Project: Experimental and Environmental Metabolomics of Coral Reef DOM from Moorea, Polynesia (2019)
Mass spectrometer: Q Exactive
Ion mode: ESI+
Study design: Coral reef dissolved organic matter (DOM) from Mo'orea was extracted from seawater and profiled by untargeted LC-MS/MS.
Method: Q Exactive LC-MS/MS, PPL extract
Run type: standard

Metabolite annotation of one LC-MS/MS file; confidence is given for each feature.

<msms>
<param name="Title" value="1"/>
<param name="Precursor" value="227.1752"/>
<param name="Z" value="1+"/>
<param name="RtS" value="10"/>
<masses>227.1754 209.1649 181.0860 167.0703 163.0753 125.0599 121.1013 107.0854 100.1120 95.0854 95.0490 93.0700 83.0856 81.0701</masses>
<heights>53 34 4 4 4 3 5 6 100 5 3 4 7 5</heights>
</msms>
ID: Composition C12H23N2O2+; not identified further.
Peak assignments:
  81.0701 C6H9+
  83.0856 C6H11+
  93.0700 C7H9+
  95.0854 C7H11+
  100.1120 C6H14N+
  107.0854 C8H11+
  121.1013 C9H13+
  209.1649 C12H21N2O+
  227.1754 C12H23N2O2+ precursor

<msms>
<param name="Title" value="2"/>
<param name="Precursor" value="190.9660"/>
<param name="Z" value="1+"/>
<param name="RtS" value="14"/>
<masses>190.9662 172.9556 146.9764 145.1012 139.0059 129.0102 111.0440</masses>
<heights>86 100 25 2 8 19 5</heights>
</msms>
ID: Likely formula C7H4Cl2O2 ([M+H]+, ion C7H5Cl2O2+).
Structure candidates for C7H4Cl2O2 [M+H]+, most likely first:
  2,4-Dichlorobenzoic acid, O=C(O)c1ccc(Cl)cc1Cl: 0.30
  2,6-dichlorobenzoic acid, O=C(O)c1c(Cl)cccc1Cl: 0.10
  2,5-dichlorobenzoic acid, O=C(O)c1cc(Cl)ccc1Cl: 0.09
  3,4-dichlorobenzoic acid, O=C(O)c1ccc(Cl)c(Cl)c1: 0.05
  2,3-dichlorobenzoic acid, O=C(O)c1cccc(Cl)c1Cl: 0.05
  something else: 0.41
Peak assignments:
  146.9764 C6H5Cl2+
  172.9556 C7H3Cl2O+
  190.9662 C7H5Cl2O2+ precursor

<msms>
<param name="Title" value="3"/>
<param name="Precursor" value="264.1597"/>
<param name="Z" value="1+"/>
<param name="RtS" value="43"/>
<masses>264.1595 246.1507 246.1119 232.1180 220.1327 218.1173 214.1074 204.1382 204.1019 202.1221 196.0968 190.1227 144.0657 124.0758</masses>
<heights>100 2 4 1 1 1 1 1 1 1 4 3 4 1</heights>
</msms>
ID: Composition C15H22NO3+; not identified further.
Peak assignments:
  124.0758 C7H10NO+
  144.0657 C6H10NO3+
  190.1227 C12H16NO+
  196.0968 C10H14NO3+
  202.1221 C13H16NO+
  204.1019 C12H14NO2+
  204.1382 C13H18NO+
  218.1173 C13H16NO2+
  220.1327 C13H18NO2+
  264.1595 C15H22NO3+ precursor

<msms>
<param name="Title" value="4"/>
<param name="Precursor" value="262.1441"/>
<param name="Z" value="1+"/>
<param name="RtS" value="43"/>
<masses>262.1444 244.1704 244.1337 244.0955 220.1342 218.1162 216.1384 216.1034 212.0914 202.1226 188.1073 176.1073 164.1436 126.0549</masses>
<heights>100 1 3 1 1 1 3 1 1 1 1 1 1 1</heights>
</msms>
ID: Composition C15H20NO3+; not identified further.
Structure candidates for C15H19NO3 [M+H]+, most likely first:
  Ximoprofen, CC(C(=O)O)c1ccc(C2CCCC(=NO)C2)cc1: 0.14
  CC1=C2C3OC(=O)C(C)C3CCC2(C)C=CC1=NO: 0.06
  something else: 0.80
Peak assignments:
  126.0549 C6H8NO2+
  164.1436 C11H18N+
  176.1073 C11H14NO+
  188.1073 C12H14NO+
  202.1226 C13H16NO+
  216.1384 C14H18NO+
  220.1342 C13H18NO2+
  244.1337 C15H18NO2+
  262.1444 C15H20NO3+ precursor

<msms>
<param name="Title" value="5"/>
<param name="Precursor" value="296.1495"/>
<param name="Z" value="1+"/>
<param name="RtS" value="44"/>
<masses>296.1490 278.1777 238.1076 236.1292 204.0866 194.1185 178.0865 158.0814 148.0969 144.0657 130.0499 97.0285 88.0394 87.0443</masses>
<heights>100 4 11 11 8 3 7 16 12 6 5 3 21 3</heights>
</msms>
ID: Composition C15H22NO5+; not identified further.
Peak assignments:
  87.0443 C4H7O2+
  88.0394 C3H6NO2+
  97.0285 C5H5O2+
  130.0499 C5H8NO3+
  144.0657 C6H10NO3+
  148.0969 C6H14NO3+
  158.0814 C7H12NO3+
  178.0865 C10H12NO2+
  194.1185 C11H16NO2+
  204.0866 C8H14NO5+
  236.1292 C13H18NO3+
  238.1076 C12H16NO4+
  296.1490 C15H22NO5+ precursor
